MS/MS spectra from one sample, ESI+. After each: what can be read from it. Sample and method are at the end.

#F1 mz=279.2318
67.0545:555[C5H7+] 69.0701:181[C5H9+] 81.0699:999[C6H9+] 83.0856:160[C6H11+] 93.0698:174[C7H9+] 95.0854:991[C7H11+] 97.1011:155[C7H13+] 107.0855:136[C8H11+] 109.1011:517[C8H13+] 121.1011:184 123.1167:240[C9H15+] 135.1166:165 137.1322:166[C10H17+] 279.2317:340[C18H31O2+ precursor]
Result: The ion is C18H31O2+. Likely class: Fatty Acyls. Retention time: 293 s.

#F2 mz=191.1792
69.0702:129[C5H9+] 81.0700:101[C6H9+] 83.0855:92[C6H11+] 93.0698:172[C7H9+ loss of C7H14] 95.0855:485[C7H11+ loss of C7H12] 107.0854:296[C8H11+ loss of C6H12] 109.1012:273[C8H13+ loss of C6H10] 121.1011:505 131.0855:69 135.1166:469 145.1010:63 149.1324:127[C11H17+ loss of C3H6] 173.1323:71 191.1792:999[C14H23+ precursor]
Result: The ion is C14H23+. Retention time: 314 s.

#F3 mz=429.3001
81.0700:348[C6H9+] 95.0855:397[C7H11+] 101.0597:566[C5H9O2+] 107.0854:292[C8H11+] 109.1012:302[C8H13+] 119.0855:583[C9H11+] 129.0548:271[C6H9O3+] 135.1166:280 145.1012:281 159.1171:472[C12H15+] 253.1948:999[C19H25+] 271.2057:824[C19H27O+] 411.2169:287 429.2996:355[C27H41O4+ precursor]
Result: The ion is C27H41O4+. Retention time: 301 s.

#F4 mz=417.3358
81.0700:227[C6H9+] 95.0854:208[C7H11+] 107.0855:185[C8H11+] 109.1011:325[C8H13+] 145.1010:367 147.1166:196 159.1168:281[C12H15+] 173.1324:179[C13H17+] 213.1634:181[C16H21+] 253.1948:220 255.2103:215[C19H27+] 381.3150:999[C27H41O+ loss of 2 H2O] 399.3254:993[C27H43O2+ loss of H2O] 417.3355:314[C27H45O3+ precursor]
Result: The ion is C27H45O3+. Likely class: Steroids and steroid derivatives. Retention time: 305 s.

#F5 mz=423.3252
81.0701:495[C6H9+] 95.0856:531[C7H11+] 107.0854:365[C8H11+] 119.0853:444[C9H11+] 133.1010:397 145.1011:524 147.1167:437 159.1170:532[C12H15+] 161.1322:514[C12H17+] 173.1324:556[C13H17+] 175.1480:366[C13H19+] 187.1478:485[C14H19+] 405.3162:537[C29H41O+ loss of H2O] 423.3268:999[C29H43O2+ precursor]
Result: The ion is C29H43O2+. Retention time: 301 s.

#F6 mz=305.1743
57.0339:666[C3H5O+] 81.0700:489[C6H9+] 93.0698:355[C7H9+] 95.0491:355[C6H7O+] 95.0855:383[C7H11+] 107.0855:327[C8H11+] 109.0646:619[C7H9O+] 135.0804:454[C9H11O+] 137.0597:362[C8H9O2+] 175.0754:425[C11H11O2+] 259.1693:349[C17H23O2+ loss of CH2O2] 273.1852:360 287.1645:691[C18H23O3+ loss of H2O] 305.1741:999[C18H25O4+ precursor]
Result: The ion is C18H25O4+. Retention time: 306 s.

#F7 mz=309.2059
67.0546:210[C5H7+] 81.0700:311[C6H9+] 93.0698:247[C7H9+] 95.0855:313[C7H11+] 107.0854:254[C8H11+] 119.0854:237[C9H11+] 121.1010:296 131.0855:205[C10H11+] 133.1011:232 245.1899:224[C17H25O+ loss of CH2O2 + H2O] 263.2005:430[C17H27O2+ loss of CH2O2] 273.1845:299[C18H25O2+ loss of 2 H2O] 291.1951:999[C18H27O3+ loss of H2O] 309.2049:517[C18H29O4+ precursor]
Result: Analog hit: FA 18:2;O3 | [M+H-2H2O]+ | delta +15.9949 | +O. That gives C18H29O4+. Most simply an extra oxygen (hydroxylated or oxidized form), position undetermined. The link is tentative. Retention time: 318 s.

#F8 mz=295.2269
67.0545:610[C5H7+] 69.0701:295[C5H9+] 81.0700:999[C6H9+] 93.0698:445[C7H9+] 95.0855:925[C7H11+] 107.0855:395[C8H11+] 109.1011:559[C8H13+] 121.1010:749 135.1166:522 137.0959:417[C9H13O+] 259.2417:552 277.2159:509[C18H29O2+ loss of H2O] 277.2521:330 295.2253:500[C18H31O3+ precursor]
Result: The ion is C18H31O3+. Retention time: 305 s.

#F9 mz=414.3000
76.0395:723[C2H6NO2+] 81.0699:224[C6H9+] 107.0854:238[C8H11+] 135.1166:212 147.1166:255 149.1324:232[C11H17+] 158.0811:416[C7H12NO3+] 161.1322:286[C12H17+] 175.1480:242[C13H19+] 201.1634:421[C15H21+] 215.1794:359[C16H23+] 321.2573:404[C24H33+ loss of C2H7NO3] 339.2680:556[C24H35O+ loss of C2H5NO2] 414.2995:999[C26H40NO3+ precursor]
Result: The ion is C26H40NO3+. Likely class: Steroids and steroid derivatives. Possibly formed in the source. Retention time: 304 s.

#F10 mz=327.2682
107.0854:128[C8H11+] 119.0854:90[C9H11+] 121.1011:84 147.1166:257 149.1323:156[C11H17+] 159.1168:93[C12H15+] 161.1323:522[C12H17+] 163.1480:88[C12H19+] 175.1481:85[C13H19+] 199.1478:97[C15H19+] 201.1634:221[C15H21+] 215.1793:183[C16H23+] 309.2572:465[C23H33+ loss of H2O] 327.2678:999[C23H35O+ precursor]
Result: The ion is C23H35O+. Likely class: Steroids and steroid derivatives. Retention time: 314 s.
Ranked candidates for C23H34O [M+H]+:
7% C=C1C=CCC23CCC4C(CCC5CC(O)CCC54C)C2CCC13
6% C#CC(C)C1CCC2C3CC=C4CC(O)CCC4(C)C3CCC12C
3% CC1CC(O)CC2CCC3=C4CCC5CCCCC5C4=CCC3C12
84% other

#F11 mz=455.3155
95.0855:847[C7H11+] 107.0854:625[C8H11+] 109.1011:664[C8H13+] 119.0855:541[C9H11+] 121.1011:693 133.1010:488 135.1167:509 161.1324:604[C12H17+] 173.1323:598[C13H17+] 177.1637:752[C13H21+] 189.1637:982[C14H21+] 191.1792:568[C14H23+] 203.1792:999[C15H23+] 455.3135:885[C29H43O4+ precursor]
Result: The ion is C29H43O4+. Retention time: 311 s.

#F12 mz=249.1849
67.0545:745[C5H7+] 69.0701:175[C5H9+] 79.0543:211[C6H7+] 81.0700:912[C6H9+] 83.0856:223[C6H11+] 93.0698:446[C7H9+] 95.0854:999[C7H11+] 107.0854:341[C8H11+] 109.1011:530[C8H13+] 121.1011:715 135.1167:831 149.1324:497[C11H17+] 231.2106:209 249.1849:310[C16H25O2+ precursor]
Result: The ion is C16H25O2+. Retention time: 313 s.

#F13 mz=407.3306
81.0699:339[C6H9+] 95.0854:404[C7H11+] 107.0854:415[C8H11+] 119.0853:301[C9H11+] 121.1011:289 133.1010:301 145.1010:389 147.1169:270 159.1164:331[C12H15+] 175.1480:269[C13H19+] 187.1480:457[C14H19+] 201.1635:674[C15H21+] 205.1588:407[C14H21O+] 407.3320:999[C29H43O+ precursor]
Result: The ion is C29H43O+. Retention time: 291 s.

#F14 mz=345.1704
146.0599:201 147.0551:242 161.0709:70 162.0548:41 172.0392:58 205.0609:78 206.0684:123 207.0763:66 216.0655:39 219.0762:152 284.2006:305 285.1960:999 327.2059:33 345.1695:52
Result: Unassigned. Retention time: 307 s.

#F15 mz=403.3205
81.0699:185[C6H9+] 95.0854:241[C7H11+] 107.0854:163[C8H11+] 129.0907:247[C7H13O2+] 145.1010:299 147.1168:174 159.1168:250[C12H15+] 213.1635:185[C16H21+] 227.1788:194[C17H23+] 239.1795:161 253.1943:281 349.2890:175[C26H37+ loss of 3 H2O] 367.2990:180[C26H39O+ loss of 2 H2O] 385.3094:999[C26H41O2+ loss of H2O]
Result: The ion is C26H43O3+. Likely class: Steroids and steroid derivatives. Retention time: 291 s.

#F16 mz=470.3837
81.0700:81[C6H9+] 107.0853:81[C8H11+] 109.1011:138[C8H13+] 145.1010:139 147.1167:65 159.1167:116[C12H15+] 173.1326:69[C13H17+] 213.1639:76[C16H21+] 253.1950:99[C19H25+] 255.2103:74[C19H27+] 363.3044:147 381.3150:999[C27H41O+ loss of H11NO4] 399.3255:585[C27H43O2+ loss of H9NO3] 417.3358:294[C27H45O3+ loss of 2 H2O + NH3]
Result: The ion is C27H52NO5+. Likely class: Steroids and steroid derivatives. Retention time: 306 s.

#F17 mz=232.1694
71.0493:10 86.0601:95[C4H8NO+] 91.0541:24[C7H7+] 98.0600:168[C5H8NO+] 100.0755:20[C5H10NO+] 119.0854:290[C9H11+] 121.1010:11 122.1041:9 126.0912:175[C7H12NO+] 136.1199:10 147.1165:24 232.1694:999[C15H22NO+ precursor]
Result: The ion is C15H22NO+. Likely class: Benzene and substituted derivatives. Retention time: 311 s.

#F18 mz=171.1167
55.0547:51[C4H7+] 57.0704:19[C4H9+] 79.0544:14[C6H7+ loss of C7H8] 83.0856:20[C6H11+ loss of C7H4] 91.0542:36[C7H7+ loss of C6H8] 97.1011:41 115.0542:15[C9H7+ loss of C4H8] 117.0698:20[C9H9+ loss of C4H6] 128.0614:29[C10H8+•] 129.0697:279[C10H9+ loss of C3H6] 142.0776:13 143.0854:210[C11H11+ loss of C2H4] 156.0935:66[C12H12+•] 171.1166:999[C13H15+ precursor]
Result: The ion is C13H15+. Retention time: 295 s.

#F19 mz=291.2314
79.0544:371[C6H7+] 81.0700:615[C6H9+] 93.0699:491[C7H9+] 95.0854:384[C7H11+] 107.0855:471[C8H11+] 109.0648:392[C7H9O+] 119.0853:439[C9H11+] 121.1011:340 135.0803:999[C9H11O+] 199.1479:533 243.2511:625 245.1533:679 273.1847:598 291.2317:538[C19H31O2+ precursor]
Result: The ion is C19H31O2+. Retention time: 308 s.

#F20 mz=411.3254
81.0699:402[C6H9+] 95.0854:420[C7H11+] 105.0700:439[C8H9+] 107.0855:373[C8H11+] 109.1014:341[C8H13+] 121.1010:312 133.1009:315 147.1166:458 159.1169:492[C12H15+] 161.1323:432[C12H17+] 173.1325:461[C13H17+] 175.1481:332[C13H19+] 189.1640:352[C14H21+] 411.3269:999[C28H43O2+ precursor]
Result: The ion is C28H43O2+. Retention time: 304 s.

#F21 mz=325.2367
67.0545:501[C5H7+] 81.0700:728[C6H9+] 93.0698:519[C7H9+] 95.0855:659[C7H11+] 107.0854:480[C8H11+] 109.1010:481[C8H13+] 111.0804:396[C7H11O+] 121.1012:740 133.1011:417 153.0908:371 161.0600:378 275.2005:999[C18H27O2+ loss of CH6O2] 293.2108:683[C18H29O3+ loss of CH4O] 302.6794:411
Result: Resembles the [M+H-H2O]+ spectrum of FA 18:2;O3 (m/z 311.2217); the precursor differs by +CH2. Ion formula C19H33O4+. The scaffold is a hypothesis. Retention time: 299 s.

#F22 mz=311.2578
67.0545:610[C5H7+] 69.0701:379[C5H9+] 81.0700:972[C6H9+] 85.1012:825[C6H13+] 93.0699:435[C7H9+] 95.0855:914[C7H11+] 107.0854:359[C8H11+] 109.1011:544[C8H13+] 113.0960:886[C7H13O+] 121.1011:564 133.1010:579 149.1326:395[C11H17+] 261.2211:461[C18H29O+ loss of CH6O2] 279.2317:999[C18H31O2+ loss of CH4O]
Result: The ion is C19H35O3+. Retention time: 312 s.

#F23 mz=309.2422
67.0545:481[C5H7+] 69.0701:299[C5H9+] 71.0858:455[C5H11+] 81.0700:572[C6H9+] 93.0698:518[C7H9+] 95.0855:514[C7H11+] 99.0803:390[C6H11O+] 107.0854:426[C8H11+] 109.1011:319[C8H13+] 123.0803:296[C8H11O+] 125.0960:298[C8H13O+] 135.1166:359 151.1116:319[C10H15O+] 277.2160:999[C18H29O2+ loss of CH4O]
Result: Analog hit: FA 18:3;O | [M+H]+ | delta +14.0157 | +CH2. Ion C19H33O3+, neutral C19H32O3. Likely change: one more CH2 (methylated form or homolog). The formula is firmer than the structure. Retention time: 307 s.

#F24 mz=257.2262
81.0699:121[C6H9+] 95.0854:155[C7H11+] 109.1011:145[C8H13+] 121.1011:139 133.1010:98 135.1167:165 145.1009:115 147.1166:232 149.1324:131[C11H17+] 161.1323:260[C12H17+ loss of C7H12] 175.1479:196[C13H19+ loss of C6H10] 185.1323:92[C14H17+ loss of C5H12] 201.1633:88[C15H21+ loss of C4H8] 257.2260:999[C19H29+ precursor]
Result: The ion is C19H29+. Likely class: Steroids and steroid derivatives. Retention time: 315 s.

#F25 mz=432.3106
76.0395:425[C2H6NO2+] 107.0854:171[C8H11+] 135.1167:164 147.1167:163 149.1324:156[C11H17+] 158.0810:274[C7H12NO3+] 161.1324:178[C12H17+] 175.1481:229[C13H19+] 189.1636:152[C14H21+] 201.1634:215[C15H21+] 215.1792:170[C16H23+] 321.2575:340[C24H33+] 339.2681:453[C24H35O+ loss of C2H7NO3] 414.3002:999[C26H40NO3+ loss of H2O]
Result: Neutral formula C26H43NO5 ([M+H-H2O]+); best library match Glycoursodeoxycholic acid, SMILES C12C(O)CC3CC(O)CCC3(C)C1CCC1(C)C(C(C)CCC(=O)NCC(=O)O)CCC21. Belongs to Lipids and lipid-like molecules > Steroids and steroid derivatives. Retention time: 303 s.

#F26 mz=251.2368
55.0547:194[C4H7+] 67.0546:387[C5H7+] 69.0702:324[C5H9+] 81.0700:956[C6H9+] 83.0856:329[C6H11+] 95.0855:998[C7H11+] 97.1012:304[C7H13+] 109.1012:459[C8H13+] 121.1012:195 123.1168:257[C9H15+] 135.1168:208 137.1324:187[C10H17+] 233.2264:192[C17H29+ loss of H2O] 251.2369:999[C17H31O+ precursor]
Result: The ion is C17H31O+. Retention time: 302 s.

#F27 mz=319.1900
93.0699:61[C7H9+] 97.1012:67[C7H13+] 109.1010:59[C8H13+] 125.0959:72[C8H13O+] 149.0959:152[C10H13O+] 165.0908:999[C10H13O2+] 177.0910:129[C11H13O2+] 189.0908:92[C12H13O2+] 191.1059:65[C12H15O2+] 203.1063:219[C13H15O2+] 209.1323:335[C16H17+] 223.1483:61[C17H19+ loss of C2H8O4] 283.1689:184[C19H23O2+ loss of 2 H2O] 301.1804:210[C19H25O3+ loss of H2O]
Result: The ion is C19H27O4+. Retention time: 298 s.

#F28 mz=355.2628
81.0700:68[C6H9+] 95.0854:79[C7H11+] 105.0698:72[C8H9+] 107.0854:103[C8H11+] 119.0854:67[C9H11+] 133.1009:80 145.1010:111 147.1165:74 159.1167:123[C12H15+] 185.1323:66[C14H17+] 199.1478:82[C15H19+] 213.1635:137[C16H21+] 245.1533:69[C16H21O2+] 355.2628:999[C24H35O2+ precursor]
Result: The ion is C24H35O2+. Likely class: Steroids and steroid derivatives. Retention time: 297 s.

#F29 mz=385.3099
81.0700:177[C6H9+] 95.0855:212[C7H11+] 107.0855:189[C8H11+] 129.0908:235[C7H13O2+] 135.1166:204 145.1010:250 147.1168:242 159.1164:181[C12H15+] 161.1321:195[C12H17+] 215.1793:197[C16H23+] 253.1951:199[C19H25+] 349.2883:168[C26H37+ loss of 2 H2O] 367.2997:180[C26H39O+ loss of H2O] 385.3095:999[C26H41O2+ precursor]
Result: The ion is C26H41O2+. Likely class: Steroids and steroid derivatives. Retention time: 290 s.

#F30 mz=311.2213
67.0545:321[C5H7+] 71.0857:559[C5H11+] 79.0545:229[C6H7+] 81.0701:283[C6H9+] 93.0699:318[C7H9+] 95.0855:359[C7H11+] 99.0804:314[C6H11O+] 109.1011:611[C8H13+] 133.1006:208 139.1116:792[C9H15O+] 151.1116:308[C10H15O+] 173.1179:228[C9H17O3+] 275.2000:426[C18H27O2+ loss of 2 H2O] 293.2108:999[C18H29O3+ loss of H2O]
Result: The ion is C18H31O4+. Retention time: 291 s.

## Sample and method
Source given for the study: environmental samples
Mass spectrometer: Q Exactive
This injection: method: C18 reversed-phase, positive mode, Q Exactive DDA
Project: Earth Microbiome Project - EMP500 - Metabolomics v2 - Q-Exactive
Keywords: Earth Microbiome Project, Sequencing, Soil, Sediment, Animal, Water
